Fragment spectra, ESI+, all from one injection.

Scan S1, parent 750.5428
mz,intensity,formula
133.1021,1,
184.0737,2,C5H15NO4P+
203.1808,1,C15H23+
269.2275,1,
292.3032,1,
305.2869,1,
361.2747,30,C23H37O3+
364.2608,1,C18H39NO4P+
387.2922,3,
390.2790,21,
464.3187,1,
484.2864,3,
609.5281,14,C41H69O3+
732.5337,2,C43H75NO6P+ (H2O lost)
750.5459,100,C43H77NO7P+ (precursor)
Assignment: Composition C43H77NO7P+; not identified further. Class: Glycerophospholipids. Elutes at 6.8 min.

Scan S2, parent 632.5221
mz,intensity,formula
243.2105,3,
261.2238,5,
335.2607,21,C24H33N+•
337.2751,35,C21H37O3+
339.2940,3,
597.4885,100,C39H65O4+ (H2O + NH3 lost)
615.4982,60,C39H67O5+ (NH3 lost)
632.5240,61,C39H70NO5+ (precursor)
Assignment: Composition C39H70NO5+; not identified further. Class: Glycerolipids. Elutes at 6.9 min.

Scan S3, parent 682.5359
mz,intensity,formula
161.1328,2,
173.1315,2,
175.1478,2,
199.1479,2,
203.1805,2,
227.1796,2,
269.2265,3,C20H29+
287.2338,2,
293.2250,5,
311.2384,9,C22H31O+
337.2743,50,C21H37O3+
361.2750,13,C23H37O3+
385.2758,7,C25H37O3+
573.4626,2,
622.3202,2,
647.5036,59,C43H67O4+ (H2O + NH3 lost)
665.5164,32,C43H69O5+ (NH3 lost)
682.5411,100,C43H72NO5+ (precursor)
Assignment: Tentative composition C43H72NO5+. Elutes at 7.1 min.

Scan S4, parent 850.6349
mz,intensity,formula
184.0735,13,C5H15NO4P+
185.0778,2,
186.0736,1,
196.0706,1,
667.5082,1,C39H72O6P+
667.5557,2,
763.6049,11,
790.5077,8,
791.4724,1,
791.6530,2,
792.6320,3,
794.5666,1,C45H81NO8P+ (C4H8 lost)
848.5076,1,
850.6297,100,C49H89NO8P+ (precursor)
Assignment: Precursor ion composition C49H89NO8P+; no structure assigned. Elutes at 7.3 min.

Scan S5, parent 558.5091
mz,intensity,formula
285.2422,13,C17H33O3+
313.2729,14,C19H37O3+
341.3066,2,
523.4718,100,C33H63O4+ (H2O + NH3 lost)
541.4780,3,
558.5084,12,C33H68NO5+ (precursor)
Assignment: Tentative composition C33H68NO5+. Elutes at 7.3 min.

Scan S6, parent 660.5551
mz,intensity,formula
119.0858,2,
135.1151,3,
175.1479,3,
199.1480,2,
269.2296,3,
287.2398,6,
311.2556,4,
313.2722,13,
337.2751,24,C21H37O3+
339.2914,51,C21H39O3+
361.2781,12,C26H35N+•
363.2839,4,
365.3027,3,
387.2882,11,C25H39O3+
559.4916,3,
625.5182,69,C41H69O4+ (H2O + NH3 lost)
643.5272,62,C41H71O5+ (NH3 lost)
660.5567,100,C41H74NO5+ (precursor)
Assignment: Composition C41H74NO5+; not identified further. Class: Glycerolipids. Elutes at 7.5 min.

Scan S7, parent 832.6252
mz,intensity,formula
170.1277,4,
184.0740,85,C5H15NO4P+
185.0761,12,
627.5324,4,C41H71O4+
634.6266,5,
649.5143,75,C36H74O7P+
652.6176,6,
670.6248,9,
691.6091,12,
773.5147,100,
773.6636,10,
774.6563,77,
829.9355,5,
Assignment: Precursor ion composition C49H87NO7P+; no structure assigned. Elutes at 7.5 min.

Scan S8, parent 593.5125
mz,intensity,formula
245.2249,3,
313.2728,22,C19H37O3+
337.2762,7,C21H37O3+
339.2867,3,
575.5067,100,C37H67O4+ (H2O lost)
593.5161,15,C37H69O5+ (precursor)
Assignment: Likely formula C37H68O5 ([M+H]+, ion C37H69O5+). Class: Glycerolipids. Elutes at 7.6 min.

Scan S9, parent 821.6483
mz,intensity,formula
184.0735,1,
638.5865,12,
762.5755,23,C43H82NNaO6P+ (C3H9N lost)
763.6055,4,
821.6509,100,C46H91N2NaO6P+ (precursor)
Assignment: Likely formula C46H91N2O6P ([M+Na]+, ion C46H91N2NaO6P+). Class: Sphingolipids. Elutes at 7.6 min.

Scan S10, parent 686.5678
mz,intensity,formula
135.1173,2,
159.1202,3,
175.1469,2,
185.1314,4,
199.1449,4,
213.1734,2,
295.2453,7,
313.2431,5,
313.2621,6,
339.2910,44,C21H39O3+
365.2994,3,
369.2792,3,
387.2896,16,C25H39O3+
503.4109,2,
529.4272,5,C34H57O4+
651.5342,77,C43H71O4+ (H2O + NH3 lost)
669.5452,79,C43H73O5+ (NH3 lost)
686.5709,100,C43H76NO5+ (precursor)
Assignment: Likely formula C43H72O5 ([M+NH4]+, ion C43H76NO5+). Class: Glycerolipids. Elutes at 7.7 min.

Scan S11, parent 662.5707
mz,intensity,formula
271.2452,3,
289.2553,5,
313.2724,9,C19H37O3+
337.2762,7,
339.2905,25,C21H39O3+
363.2846,8,
363.3033,2,
365.3051,4,C23H41O3+
389.3079,11,C25H41O3+
627.5329,100,C41H71O4+ (H2O + NH3 lost)
645.5427,44,C41H73O5+ (NH3 lost)
662.5725,65,C41H76NO5+ (precursor)
Assignment: Likely formula C41H72O5 ([M+NH4]+, ion C41H76NO5+). Class: Glycerolipids. Elutes at 7.8 min.

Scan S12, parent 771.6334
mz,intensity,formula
184.0735,12,C5H15NO4P+
262.2549,5,C18H32N+
392.4015,3,
612.6061,28,
630.6197,100,C42H80NO2+
710.5596,2,
710.6010,2,
712.5173,2,
753.6312,9,C44H86N2O5P+ (H2O lost)
753.6550,6,
Assignment: Composition C44H88N2O6P+; not identified further. Class: Organic phosphoric acids and derivatives. Elutes at 7.9 min.

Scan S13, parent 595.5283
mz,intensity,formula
313.2660,25,
313.2862,5,
339.2912,21,C21H39O3+
341.3068,4,
577.5187,100,C37H69O4+ (H2O lost)
577.5731,18,
595.5327,58,C37H71O5+ (precursor)
Assignment: Likely formula C37H70O5 ([M+H]+, ion C37H71O5+). Class: Glycerolipids. Elutes at 8.0 min.

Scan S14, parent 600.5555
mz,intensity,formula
123.1183,2,
299.2559,3,
313.2742,21,C19H37O3+
327.2891,22,C20H39O3+
341.3104,3,
369.3582,6,
383.3185,3,
415.2351,2,
415.2611,3,
565.5174,100,C36H69O4+ (H2O + NH3 lost)
583.4262,2,
583.5114,3,
583.5372,3,
600.5634,43,C36H74NO5+ (precursor)
Assignment: DG 16:0_17:0, C36H70O5, [M+NH4]+; diacylglycerol by its class-specific fragments. Elutes at 8.1 min.

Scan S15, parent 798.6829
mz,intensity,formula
184.0722,3,
250.2551,5,
264.2683,17,C18H34N+
391.2829,3,
600.6089,13,C41H78NO+
618.6161,49,C41H80NO2+
636.6277,6,C41H82NO3+
780.6693,100,C47H90NO7+ (H2O lost)
798.6732,81,
Assignment: Level 4: C47H91NO8 | [M+H]+. Elutes at 8.1 min.

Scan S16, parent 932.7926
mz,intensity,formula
184.0735,11,C9H12O4+•
277.2159,6,C18H29O2+
491.3725,7,C30H51O5+
493.3818,9,C37H49+
597.4706,5,C35H65O7+
603.5372,57,C39H71O4+
613.4863,28,
615.4971,82,C39H67O5+
617.5108,24,
641.5028,5,C37H69O8+
773.6299,56,C48H85O7+
783.6482,10,
869.7485,9,
872.4987,8,
879.7379,19,
879.7640,9,C54H103O8+ (C3H3N lost)
897.7515,100,C57H101O7+ (H2O + NH3 lost)
915.7159,21,
Assignment: Tentative composition C57H106NO8+. Elutes at 8.8 min.

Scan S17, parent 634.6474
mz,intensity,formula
264.2691,1,C18H34N+
265.2712,2,
266.2829,14,
268.3018,4,C18H38N+
284.2945,2,C18H38NO+
286.3054,1,
294.3138,1,
366.3820,1,
368.3873,5,C24H50NO+
616.6384,27,C42H82NO+ (H2O lost)
634.6503,100,C42H84NO2+ (precursor)
Assignment: Composition C42H84NO2+; not identified further. Elutes at 8.9 min.
Possible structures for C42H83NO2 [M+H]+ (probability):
- 30% N-[(E,2S,3R)-3-hydroxyoctadec-4-en-2-yl]tetracosanamide, CCCCCCCCCCCCCC=CC(O)C(C)NC(=O)CCCCCCCCCCCCCCCCCCCCCCC
- 70% something else

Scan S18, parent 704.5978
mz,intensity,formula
147.1163,3,
161.1321,2,
184.0734,4,
243.2114,2,
301.2153,6,C20H29O2+
367.3382,5,C27H43+
369.3524,100,C27H45+
669.5604,20,C47H73O2+ (H2O + NH3 lost)
Assignment: Lipid CE 20:5;O (C47H74O3, [M+NH4]+); chains and positions are not fixed. Elutes at 8.9 min.

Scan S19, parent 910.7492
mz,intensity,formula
277.2164,6,C18H29O2+
309.2236,4,
547.4788,5,
549.4926,21,
573.4897,7,
575.5026,14,
589.4827,8,
591.4446,7,
595.4720,6,C37H64NaO4+
597.4894,10,
599.5038,30,
601.5179,28,
611.4683,24,C37H64NaO5+
613.4865,47,C39H65O5+
615.5073,14,
621.4959,6,
875.7115,56,
893.7200,100,C55H98NaO7+ (NH3 lost)
Assignment: Composition C55H101NNaO7+; not identified further. Another ion of the same compound would help confirm this. Elutes at 9.0 min.

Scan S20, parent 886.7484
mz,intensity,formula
285.2239,2,
549.4872,17,C35H65O4+
551.5002,2,
573.4877,10,C37H65O4+
575.5037,7,C37H67O4+
577.5189,4,C37H69O4+
587.4695,5,C37H63O5+
589.4835,30,C37H65O5+
591.4977,6,C37H67O5+
595.4766,5,
599.5065,10,C39H67O4+
601.5176,3,C39H69O4+
613.4820,7,C39H65O5+
615.4972,5,C39H67O5+
851.7130,52,C55H95O6+ (H2O + NH3 lost)
868.7218,2,
869.7244,9,C55H97O7+ (NH3 lost)
886.7501,100,C55H100NO7+ (precursor)
Assignment: Tentative composition C55H100NO7+. Elutes at 9.0 min.

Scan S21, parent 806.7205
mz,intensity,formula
88.0762,3,
88.1137,22,
184.0730,21,C9H12O4+•
343.2613,4,
495.4442,15,C31H59O4+
521.4622,7,
533.4113,5,
547.4720,6,C35H63O4+
549.4898,22,C35H65O4+
575.5043,100,C37H67O4+
577.5227,29,C37H69O4+
603.5363,13,C39H71O4+
623.5019,5,
680.6384,3,
702.6042,20,
747.5202,4,
771.6500,3,
789.6511,11,
Assignment: Composition C50H96NO6+; not identified further. Class: Glycerolipids. Elutes at 9.2 min.

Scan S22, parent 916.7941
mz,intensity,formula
261.2215,4,
599.5044,30,C39H67O4+
601.5211,6,C39H69O4+
603.5339,12,C39H71O4+
863.7509,5,C57H99O5+ (2 H2O + NH3 lost)
881.7603,100,C57H101O6+ (H2O + NH3 lost)
916.7949,50,C57H106NO7+ (precursor)
Assignment: Tentative composition C57H106NO7+. Elutes at 9.2 min.

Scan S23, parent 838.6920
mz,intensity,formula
493.4276,10,C31H57O4+
517.4285,3,
519.4422,2,C33H59O4+
537.4533,2,C33H61O5+
541.4299,3,
551.5034,3,C35H67O4+
565.4837,10,C35H65O5+
567.4432,2,C37H59O4+
573.4916,2,
599.5037,9,C39H67O4+
601.5236,2,
621.4897,2,C41H65O4+
761.5081,5,
773.5438,2,
779.6102,2,
791.5535,3,
821.6696,7,C53H89O6+ (NH3 lost)
838.6929,100,C53H92NO6+ (precursor)
Assignment: Composition C53H92NO6+; not identified further. Class: Glycerolipids. Elutes at 9.4 min.

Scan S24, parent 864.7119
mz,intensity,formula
543.4412,2,C35H59O4+
545.4568,7,C35H61O4+
549.4910,3,
551.5056,3,
565.4829,16,
567.4417,3,
569.4551,4,
571.4748,2,
577.5211,8,
591.4992,19,C37H67O5+
593.5107,2,
597.4885,4,
599.5035,3,
619.5306,4,
621.4921,2,
847.6868,4,
847.7422,3,
864.7159,100,C55H94NO6+ (precursor)
Assignment: [M+NH4]+ of C55H90O6. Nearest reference: TG 52:8; the fit is partial. Belongs to triacylglycerol. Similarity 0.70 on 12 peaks. Elutes at 9.4 min.

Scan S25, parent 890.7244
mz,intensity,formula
337.2737,3,
571.4728,7,C37H63O4+
575.5039,44,C37H67O4+
577.5191,32,C37H69O4+
589.4879,4,
591.4999,100,C37H67O5+
593.4655,17,C35H63NO6+•
593.5128,31,C37H69O5+
595.4724,50,C39H63O4+
597.4882,37,C39H65O4+
599.5001,6,
603.5338,32,C39H71O4+
616.5038,4,
617.5150,99,C39H69O5+
619.5266,9,
855.7417,15,
873.7080,36,
873.7542,15,
Assignment: Level 3: TG 54:9 | C57H92O6 | [M+NH4]+. Elutes at 9.4 min.

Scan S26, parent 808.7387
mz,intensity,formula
88.0769,10,
88.1131,60,
100.1123,3,
184.0718,20,
495.4389,5,C31H59O4+
521.4556,6,C33H61O4+
523.4711,13,C33H63O4+
535.4359,4,
549.4878,16,C35H65O4+
551.5012,12,C35H67O4+
577.5181,100,C37H69O4+
605.5453,3,
625.5151,13,
749.5031,17,
791.6762,7,
Assignment: Composition C50H98NO6+; not identified further. Class: Glycerolipids. Elutes at 9.5 min.

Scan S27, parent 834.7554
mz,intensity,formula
88.0770,15,
88.1136,78,
184.0730,6,
521.4576,8,C33H61O4+
523.4714,5,C33H63O4+
535.3301,2,
535.4366,4,
537.4467,3,
547.4732,14,C35H63O4+
549.4903,24,C35H65O4+
561.3502,4,
561.4544,3,
575.5051,100,C37H67O4+
577.5189,23,C37H69O4+
603.5342,52,C39H71O4+
775.5226,3,
817.6887,10,
Assignment: Composition C52H100NO6+; not identified further. Class: Glycerolipids. Elutes at 9.5 min.

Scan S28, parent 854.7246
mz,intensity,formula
337.2756,2,C21H37O3+
521.4611,2,C36H59NO+•
533.4562,5,C34H61O4+
535.4747,2,C34H63O4+
557.4572,7,C36H61O4+
559.4731,7,C36H63O4+
561.4898,6,C36H65O4+
573.4907,2,C37H65O4+
583.4664,1,
587.5082,1,
595.4677,4,
597.4890,11,C39H65O4+
599.5052,17,C39H67O4+
623.5065,1,C41H67O4+
836.7844,2,
837.6954,8,C54H93O6+ (NH3 lost)
847.6822,2,
854.7240,100,C54H96NO6+ (precursor)
Assignment: [M+NH4]+ of TG 51:6, C54H92O6 (rule-based lipid annotation). Sum composition; the individual chains are not resolved. Elutes at 9.7 min.

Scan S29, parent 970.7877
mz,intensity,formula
116.1432,2,
597.4844,2,
601.5156,1,
621.2999,1,
623.5039,11,C41H67O4+
625.5167,12,C41H69O4+
649.5234,1,
651.5422,2,
673.5326,1,C41H71NO6+•
675.5574,3,C42H75O6+
697.5188,3,C47H69O4+
845.5093,1,
845.5432,3,
875.5950,1,
905.6451,1,
935.6714,1,
953.7758,3,
970.7906,100,C63H104NO6+ (precursor)
Assignment: Composition C63H104NO6+; not identified further. Class: Glycerolipids. Elutes at 10.1 min.

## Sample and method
Run type: pooled QC
Method: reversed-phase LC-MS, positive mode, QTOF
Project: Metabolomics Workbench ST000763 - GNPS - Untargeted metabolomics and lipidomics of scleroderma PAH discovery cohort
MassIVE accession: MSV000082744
